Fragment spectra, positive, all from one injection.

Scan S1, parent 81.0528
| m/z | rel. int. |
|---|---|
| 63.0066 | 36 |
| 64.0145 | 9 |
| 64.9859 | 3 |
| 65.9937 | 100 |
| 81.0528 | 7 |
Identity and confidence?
Not annotated. RT = 2.5 min

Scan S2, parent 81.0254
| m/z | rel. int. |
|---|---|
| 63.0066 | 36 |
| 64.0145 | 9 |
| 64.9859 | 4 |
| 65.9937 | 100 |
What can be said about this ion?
No confident match or formula. RT = 3.4 min

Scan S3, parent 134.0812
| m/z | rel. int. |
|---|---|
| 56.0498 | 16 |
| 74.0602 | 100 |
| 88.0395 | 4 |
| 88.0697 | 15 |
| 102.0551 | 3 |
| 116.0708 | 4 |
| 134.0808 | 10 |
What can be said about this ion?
C5H12NO3+; most likely C5H11NO3 as [M+H]+. No structure assigned. Likely class: Carboxylic acids and derivatives. RT = 3.5 min.
Peak formulas, by exact mass: m/z 56.0498 C3H6N+; m/z 74.0602 C3H8NO+; m/z 88.0395 C3H6NO2+; m/z 116.0708 C5H10NO2+; m/z 134.0808 C5H12NO3+ precursor
Candidates for C5H11NO3 [M+H]+, with the chance of each: 0.14 methyl (2S,3S)-2-amino-3-hydroxybutanoate, COC(=O)C(N)C(C)O; 0.03 methyl (2S)-2-amino-4-hydroxybutanoate, COC(=O)C(N)CCO (in silico); 0.83 none of these

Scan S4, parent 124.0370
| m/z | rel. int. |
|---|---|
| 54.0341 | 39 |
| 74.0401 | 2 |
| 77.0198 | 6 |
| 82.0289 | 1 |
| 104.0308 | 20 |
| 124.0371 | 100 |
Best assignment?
The ion is C4H7NNaO2+. Likely class: Carboxylic acids and derivatives. This ion alone may not settle the call. RT = 4.0 min.
Peak formulas, by exact mass: m/z 54.0341 C3H4N+; m/z 124.0371 C4H7NNaO2+ precursor

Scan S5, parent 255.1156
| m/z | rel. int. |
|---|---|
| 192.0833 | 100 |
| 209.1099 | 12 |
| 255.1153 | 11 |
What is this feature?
C9H17F2N2O4+; most likely C9H16F2N2O4 as [M+H]+. No structure assigned. RT = 4.0 min.
Peak formulas, by exact mass: m/z 192.0833 C8H12F2NO2+; m/z 209.1099 C8H15F2N2O2+; m/z 255.1153 C9H17F2N2O4+ precursor
Candidates for C9H16F2N2O4 [M+H]+, with the chance of each: 0.12 NC(CCCCNCC(F)(F)C(=O)O)C(=O)O (in silico); 0.04 NC(CCCCC(N)(C(=O)O)C(F)F)C(=O)O (in silico); 0.84 none of these

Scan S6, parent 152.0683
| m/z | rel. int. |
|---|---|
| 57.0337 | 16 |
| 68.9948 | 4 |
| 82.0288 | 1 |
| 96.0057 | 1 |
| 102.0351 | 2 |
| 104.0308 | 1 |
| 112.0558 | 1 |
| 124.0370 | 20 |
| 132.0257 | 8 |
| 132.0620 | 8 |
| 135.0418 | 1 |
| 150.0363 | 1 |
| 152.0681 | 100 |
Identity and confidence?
The ion is C6H11NNaO2+. This ion alone may not settle the call. RT = 4.1 min.
Peak formulas, by exact mass: m/z 57.0337 C3H5O+; m/z 68.9948 CH2NaO2+; m/z 82.0288 C4H4NO+; m/z 96.0057 C2H3NNaO2+; m/z 124.0370 C4H7NNaO2+; m/z 152.0681 C6H11NNaO2+ precursor

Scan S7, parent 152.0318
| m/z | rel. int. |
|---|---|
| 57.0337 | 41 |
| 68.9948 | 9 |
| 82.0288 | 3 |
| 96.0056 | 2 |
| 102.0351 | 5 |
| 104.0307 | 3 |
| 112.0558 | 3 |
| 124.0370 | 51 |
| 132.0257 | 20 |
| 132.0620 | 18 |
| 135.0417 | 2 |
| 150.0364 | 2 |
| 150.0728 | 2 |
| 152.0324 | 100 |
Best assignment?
The ion is C5H7NNaO3+. This ion alone may not settle the call. RT = 4.1 min.
Peak formulas, by exact mass: m/z 57.0337 C3H5O+; m/z 68.9948 CH2NaO2+; m/z 82.0288 C4H4NO+; m/z 124.0370 C4H7NNaO2+; m/z 152.0324 C5H7NNaO3+ precursor

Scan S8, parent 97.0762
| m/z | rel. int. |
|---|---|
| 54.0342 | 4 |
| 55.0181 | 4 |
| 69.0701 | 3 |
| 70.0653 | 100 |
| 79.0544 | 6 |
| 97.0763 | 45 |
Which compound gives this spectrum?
C5H9N2+; most likely C5H8N2 as [M+H]+. No structure assigned. RT = 5.1 min.
Peak formulas, by exact mass: m/z 70.0653 C4H8N+; m/z 97.0763 C5H9N2+ precursor
Candidates for C5H8N2 [M+H]+, with the chance of each: 0.30 pyrrolidine-2-carbonitrile, N#CC1CCCN1; 0.70 none of these

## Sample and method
Instrument: Q Exactive HF
Preparation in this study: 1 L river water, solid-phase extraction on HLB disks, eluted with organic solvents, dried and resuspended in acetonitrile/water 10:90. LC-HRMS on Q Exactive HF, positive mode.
Run details: extract: solid-phase extraction (HLB disk), acetonitrile/water 10:90; material: river surface water; setting: river, Luxembourg monitoring; method: LC-HRMS Q Exactive HF, positive mode
Data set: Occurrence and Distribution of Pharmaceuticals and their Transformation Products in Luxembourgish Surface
